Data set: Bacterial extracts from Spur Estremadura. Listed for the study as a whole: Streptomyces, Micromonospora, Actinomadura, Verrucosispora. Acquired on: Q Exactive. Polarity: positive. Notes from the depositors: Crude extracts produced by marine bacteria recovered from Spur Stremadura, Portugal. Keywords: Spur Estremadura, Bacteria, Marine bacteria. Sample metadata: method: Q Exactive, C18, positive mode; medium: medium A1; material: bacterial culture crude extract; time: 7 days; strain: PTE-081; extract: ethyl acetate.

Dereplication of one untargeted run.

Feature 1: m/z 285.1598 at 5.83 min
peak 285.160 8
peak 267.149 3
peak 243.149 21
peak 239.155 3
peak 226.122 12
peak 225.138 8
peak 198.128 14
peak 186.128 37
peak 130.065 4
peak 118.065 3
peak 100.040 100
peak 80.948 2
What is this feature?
Ion formula C17H21N2O2+; adduct and structure open. (p = 0.99).
Annotated peaks: 285.160 = precursor | 243.149 = C15H19N2O+ (C2H2O lost) | 226.122 = C15H16NO+ (C2H5NO lost) | 225.138 = C15H17N2+ (C2H4O2 lost) | 198.128 = C14H16N+ (C3H5NO2 lost) | 186.128 = C13H16N+ (C4H5NO2 lost) | 130.065 = C9H8N+ (C8H13NO2 lost) | 100.040 = C4H6NO2+ (C13H15N lost)

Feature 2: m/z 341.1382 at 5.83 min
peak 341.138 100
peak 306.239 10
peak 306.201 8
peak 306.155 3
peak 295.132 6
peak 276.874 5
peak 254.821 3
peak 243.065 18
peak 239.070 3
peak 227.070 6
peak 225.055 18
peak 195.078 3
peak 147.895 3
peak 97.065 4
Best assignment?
Ion formula C20H21O5+; adduct and structure open. Another ion of the same compound would help confirm this. (p = 0.96).
Annotated peaks: 341.138 = precursor | 243.065 = C14H11O4+ (C6H10O lost) | 239.070 = C15H11O3+ (C5H10O2 lost) | 227.070 = C14H11O3+ (C6H10O2 lost) | 225.055 = C14H9O3+ (C6H12O2 lost) | 97.065 = C6H9O+

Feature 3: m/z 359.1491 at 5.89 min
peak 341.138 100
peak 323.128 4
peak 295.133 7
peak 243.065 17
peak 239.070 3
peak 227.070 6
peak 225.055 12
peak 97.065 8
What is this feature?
Ion C20H23O6+, likely [M+H]+ of C20H22O6; structure open. (p = 0.97).
Annotated peaks: 341.138 = C20H21O5+ (H2O lost) | 295.133 = C19H19O3+ (CH2O2 + H2O lost) | 243.065 = C14H11O4+ (C6H12O2 lost) | 227.070 = C14H11O3+ (C6H12O3 lost) | 225.055 = C14H9O3+ (C6H14O3 lost) | 97.065 = C6H9O+

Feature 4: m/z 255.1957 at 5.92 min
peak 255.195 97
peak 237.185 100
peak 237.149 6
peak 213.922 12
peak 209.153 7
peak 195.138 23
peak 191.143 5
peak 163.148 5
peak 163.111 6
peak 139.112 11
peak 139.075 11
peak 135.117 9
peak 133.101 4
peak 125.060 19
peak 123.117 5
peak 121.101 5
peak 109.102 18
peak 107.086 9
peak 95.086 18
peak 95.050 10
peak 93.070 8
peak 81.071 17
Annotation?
Ion formula C15H27O3+; adduct and structure open. (p = 1.00).
Annotated peaks: 255.195 = precursor | 237.185 = C15H25O2+ (H2O lost) | 209.153 = C13H21O2+ (C2H6O lost) | 195.138 = C12H19O2+ (C3H8O lost) | 191.143 = C13H19O+ (C2H8O2 lost) | 163.148 = C12H19+ (C3H8O3 lost) | 139.112 = C9H15O+ (C6H12O2 lost) | 139.075 = C8H11O2+ (C7H16O lost) | 135.117 = C10H15+ (C5H12O3 lost) | 133.101 = C10H13+ (C5H14O3 lost) | 125.060 = C7H9O2+ (C8H18O lost) | 123.117 = C9H15+ (C6H12O3 lost) | 121.101 = C9H13+ (C6H14O3 lost) | 109.102 = C8H13+ (C7H14O3 lost) | 107.086 = C8H11+ (C7H16O3 lost) | 95.086 = C7H11+ (C8H16O3 lost) | 95.050 = C6H7O+ (C9H20O2 lost) | 93.070 = C7H9+ (C8H18O3 lost) | 81.071 = C6H9+ (C9H18O3 lost)

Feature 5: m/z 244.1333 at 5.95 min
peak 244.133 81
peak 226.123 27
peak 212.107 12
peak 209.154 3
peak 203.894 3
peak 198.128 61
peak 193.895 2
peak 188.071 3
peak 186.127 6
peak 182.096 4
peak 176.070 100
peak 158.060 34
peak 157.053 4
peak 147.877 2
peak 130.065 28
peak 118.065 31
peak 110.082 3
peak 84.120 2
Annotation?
Ion C15H18NO2+, likely [M+H]+ of C15H17NO2; structure open. Class: Indoles and derivatives. (p = 0.98).
Annotated peaks: 244.133 = precursor | 226.123 = C15H16NO+ (H2O lost) | 212.107 = C14H14NO+ (CH4O lost) | 198.128 = C14H16N+ (CH2O2 lost) | 186.127 = C13H16N+ (C2H2O2 lost) | 176.070 = C10H10NO2+ (C5H8 lost) | 158.060 = C10H8NO+ (C5H10O lost) | 130.065 = C9H8N+ (C6H10O2 lost) | 118.065 = C8H8N+ (C7H10O2 lost)

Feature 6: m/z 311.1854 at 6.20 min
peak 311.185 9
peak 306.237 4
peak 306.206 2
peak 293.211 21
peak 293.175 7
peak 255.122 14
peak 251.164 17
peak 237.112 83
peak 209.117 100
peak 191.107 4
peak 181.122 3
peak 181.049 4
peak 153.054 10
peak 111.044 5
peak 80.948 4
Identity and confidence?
Best ion formula, uncertain: C17H27O5+. (p = 0.83).
Annotated peaks: 311.185 = precursor | 293.175 = C17H25O4+ (H2O lost) | 255.122 = C13H19O5+ (C4H8 lost) | 251.164 = C15H23O3+ (C2H4O2 lost) | 237.112 = C13H17O4+ (C4H10O lost) | 209.117 = C12H17O3+ (C5H10O2 lost) | 191.107 = C12H15O2+ (C5H12O3 lost) | 153.054 = C8H9O3+ (C9H18O2 lost) | 111.044 = C6H7O2+

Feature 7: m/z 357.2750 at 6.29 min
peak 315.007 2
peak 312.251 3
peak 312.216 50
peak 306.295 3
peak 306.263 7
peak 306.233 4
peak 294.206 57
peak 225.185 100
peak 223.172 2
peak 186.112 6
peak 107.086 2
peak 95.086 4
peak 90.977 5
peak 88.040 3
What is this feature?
Level 4: C19H36N2O4 | [M+H]+.
Annotated peaks: 312.216 = C17H30NO4+ (C2H7N lost) | 294.206 = C17H28NO3+ (C2H9NO lost) | 225.185 = C14H25O2+ (C5H12N2O2 lost) | 186.112 = C9H16NO3+ (C10H21NO lost) | 95.086 = C7H11+

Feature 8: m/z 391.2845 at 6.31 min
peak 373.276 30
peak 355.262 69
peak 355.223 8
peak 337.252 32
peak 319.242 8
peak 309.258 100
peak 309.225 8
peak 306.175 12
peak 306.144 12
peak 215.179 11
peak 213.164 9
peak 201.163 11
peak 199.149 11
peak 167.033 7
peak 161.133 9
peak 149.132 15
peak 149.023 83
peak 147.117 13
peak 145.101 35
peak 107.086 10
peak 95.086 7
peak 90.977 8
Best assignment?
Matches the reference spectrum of 12-Ketolithocholic acid. Formula C24H38O4, ion [M+H]+, structure CC(CCC(=O)O)C1CCC2C3CCC4CC(O)CCC4(C)C3CC(=O)C12C. No standard was run, so an isomer is possible. (Lipids and lipid-like molecules > Steroids and steroid derivatives).
Annotated peaks: 373.276 = C24H37O3+ (H2O lost) | 355.262 = C24H35O2+ (2 H2O lost) | 337.252 = C24H33O+ (3 H2O lost) | 319.242 = C24H31+ (H8O4 lost) | 309.258 = C23H33+ (CH6O4 lost) | 215.179 = C16H23+ (C8H16O4 lost) | 213.164 = C16H21+ (C8H18O4 lost) | 199.149 = C15H19+ (C9H20O4 lost) | 161.133 = C12H17+ | 149.132 = C11H17+ | 149.023 = C8H5O3+ | 147.117 = C11H15+ | 145.101 = C11H13+ | 107.086 = C8H11+ | 95.086 = C7H11+

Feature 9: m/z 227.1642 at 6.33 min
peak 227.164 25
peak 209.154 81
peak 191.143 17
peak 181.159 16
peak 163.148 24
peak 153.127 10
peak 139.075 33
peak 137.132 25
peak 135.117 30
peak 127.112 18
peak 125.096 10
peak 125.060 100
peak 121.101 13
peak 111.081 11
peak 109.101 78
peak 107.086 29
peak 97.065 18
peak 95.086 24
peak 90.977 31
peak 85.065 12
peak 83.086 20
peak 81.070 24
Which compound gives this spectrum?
Ion formula C13H23O3+; adduct and structure open. (p = 0.99).
Annotated peaks: 227.164 = precursor | 209.154 = C13H21O2+ (H2O lost) | 191.143 = C13H19O+ (2 H2O lost) | 181.159 = C12H21O+ (CH2O2 lost) | 163.148 = C12H19+ (CH2O2 + H2O lost) | 153.127 = C10H17O+ (C3H6O2 lost) | 139.075 = C8H11O2+ (C5H12O lost) | 137.132 = C10H17+ (C3H6O3 lost) | 135.117 = C10H15+ (C3H8O3 lost) | 127.112 = C8H15O+ (C5H8O2 lost) | 125.096 = C8H13O+ (C5H10O2 lost) | 125.060 = C7H9O2+ (C6H14O lost) | 121.101 = C9H13+ (C4H10O3 lost) | 111.081 = C7H11O+ (C6H12O2 lost) | 109.101 = C8H13+ (C5H10O3 lost) | 107.086 = C8H11+ (C5H12O3 lost) | 97.065 = C6H9O+ (C7H14O2 lost) | 95.086 = C7H11+ (C6H12O3 lost) | 85.065 = C5H9O+ (C8H14O2 lost) | 83.086 = C6H11+ (C7H12O3 lost) | 81.070 = C6H9+ (C7H14O3 lost)

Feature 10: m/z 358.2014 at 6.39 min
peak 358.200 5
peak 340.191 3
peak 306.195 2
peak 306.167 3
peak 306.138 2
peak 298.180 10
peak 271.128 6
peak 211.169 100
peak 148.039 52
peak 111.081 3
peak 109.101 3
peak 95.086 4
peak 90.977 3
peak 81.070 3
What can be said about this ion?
Ion formula C21H28NO4+; adduct and structure open. (p = 0.96).
Annotated peaks: 358.200 = precursor | 298.180 = C19H24NO2+ (C2H4O2 lost) | 211.169 = C13H23O2+ (C8H5NO2 lost) | 148.039 = C8H6NO2+

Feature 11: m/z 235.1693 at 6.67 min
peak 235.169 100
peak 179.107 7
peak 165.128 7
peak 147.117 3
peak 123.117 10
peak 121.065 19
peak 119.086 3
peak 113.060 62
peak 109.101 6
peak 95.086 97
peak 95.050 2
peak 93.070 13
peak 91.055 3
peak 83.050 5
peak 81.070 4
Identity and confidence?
Ion formula C15H23O2+; adduct and structure open. Class: Prenol lipids. (p = 1.00).
Annotated peaks: 235.169 = precursor | 179.107 = C11H15O2+ (C4H8 lost) | 165.128 = C11H17O+ (C4H6O lost) | 123.117 = C9H15+ (C6H8O2 lost) | 121.065 = C8H9O+ (C7H14O lost) | 113.060 = C6H9O2+ (C9H14 lost) | 109.101 = C8H13+ (C7H10O2 lost) | 95.086 = C7H11+ (C8H12O2 lost) | 93.070 = C7H9+ (C8H14O2 lost) | 83.050 = C5H7O+ (C10H16O lost)

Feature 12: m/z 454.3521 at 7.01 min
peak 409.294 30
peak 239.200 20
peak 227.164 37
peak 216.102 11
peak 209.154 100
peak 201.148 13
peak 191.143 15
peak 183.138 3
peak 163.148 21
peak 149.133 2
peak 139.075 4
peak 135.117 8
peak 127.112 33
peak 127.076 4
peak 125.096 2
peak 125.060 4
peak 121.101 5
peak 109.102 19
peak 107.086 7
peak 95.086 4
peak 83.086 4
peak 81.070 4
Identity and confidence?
Best ion formula, uncertain: C26H48NO5+. (p = 0.86).
Annotated peaks: 409.294 = C24H41O5+ (C2H7N lost) | 239.200 = C15H27O2+ | 227.164 = C13H23O3+ | 216.102 = C13H14NO2+ | 209.154 = C13H21O2+ | 201.148 = C11H21O3+ | 191.143 = C13H19O+ | 163.148 = C12H19+ | 135.117 = C10H15+ | 127.112 = C8H15O+ | 121.101 = C9H13+ | 109.102 = C8H13+ | 107.086 = C8H11+ | 83.086 = C6H11+

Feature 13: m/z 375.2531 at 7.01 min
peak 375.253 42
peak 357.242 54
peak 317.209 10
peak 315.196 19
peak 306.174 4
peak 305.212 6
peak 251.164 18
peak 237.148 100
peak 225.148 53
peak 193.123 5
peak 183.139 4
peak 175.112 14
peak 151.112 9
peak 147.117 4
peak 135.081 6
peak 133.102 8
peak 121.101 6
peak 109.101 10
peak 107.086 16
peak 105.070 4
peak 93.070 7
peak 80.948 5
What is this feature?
Ion formula C23H35O4+; adduct and structure open. (p = 0.99).
Annotated peaks: 375.253 = precursor | 357.242 = C23H33O3+ (H2O lost) | 315.196 = C20H27O3+ (C3H8O lost) | 305.212 = C19H29O3+ (C4H6O lost) | 251.164 = C15H23O3+ (C8H12O lost) | 237.148 = C14H21O3+ (C9H14O lost) | 225.148 = C13H21O3+ (C10H14O lost) | 193.123 = C12H17O2+ (C11H18O2 lost) | 183.139 = C11H19O2+ (C12H16O2 lost) | 175.112 = C12H15O+ | 151.112 = C10H15O+ | 147.117 = C11H15+ | 135.081 = C9H11O+ | 133.102 = C10H13+ | 121.101 = C9H13+ | 109.101 = C8H13+ | 107.086 = C8H11+ | 105.070 = C8H9+ | 93.070 = C7H9+

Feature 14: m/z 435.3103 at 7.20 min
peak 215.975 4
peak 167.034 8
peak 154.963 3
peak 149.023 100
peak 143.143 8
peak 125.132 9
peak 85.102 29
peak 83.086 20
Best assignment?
Best ion formula, uncertain: C26H43O5+. Another ion of the same compound would help confirm this. (p = 0.56).
Annotated peaks: 167.034 = C8H7O4+ | 149.023 = C8H5O3+ | 143.143 = C9H19O+ | 125.132 = C9H17+ | 85.102 = C6H13+ | 83.086 = C6H11+

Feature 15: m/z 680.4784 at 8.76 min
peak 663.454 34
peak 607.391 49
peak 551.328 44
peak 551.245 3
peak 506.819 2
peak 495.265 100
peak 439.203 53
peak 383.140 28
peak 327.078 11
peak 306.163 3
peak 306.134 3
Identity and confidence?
Tris(2,4-di-tert-butylphenyl)phosphate, CC(C)(C)c1ccc(OP(=O)(Oc2ccc(C(C)(C)C)cc2C(C)(C)C)Oc2ccc(C(C)(C)C)cc2C(C)(C)C)c(C(C)(C)C)c1 or a close isomer (C42H63O4P, [M+NH4]+). Class: Organic phosphoric acids and derivatives. (p = 0.92).
Annotated peaks: 663.454 = C42H64O4P+ (NH3 lost) | 607.391 = C38H56O4P+ (C4H11N lost) | 551.328 = C34H48O4P+ (C8H19N lost) | 495.265 = C30H40O4P+ (C12H27N lost) | 439.203 = C26H32O4P+ | 383.140 = C22H24O4P+ | 327.078 = C18H16O4P+
Ranked candidates for C42H63O4P [M+NH4]+: Tris(2,4-di-tert-butylphenyl)phosphate, CC(C)(C)c1ccc(OP(=O)(Oc2ccc(C(C)(C)C)cc2C(C)(C)C)Oc2ccc(C(C)(C)C)cc2C(C)(C)C)c(C(C)(C)C)c1, p=0.42 | none of these, p=0.58
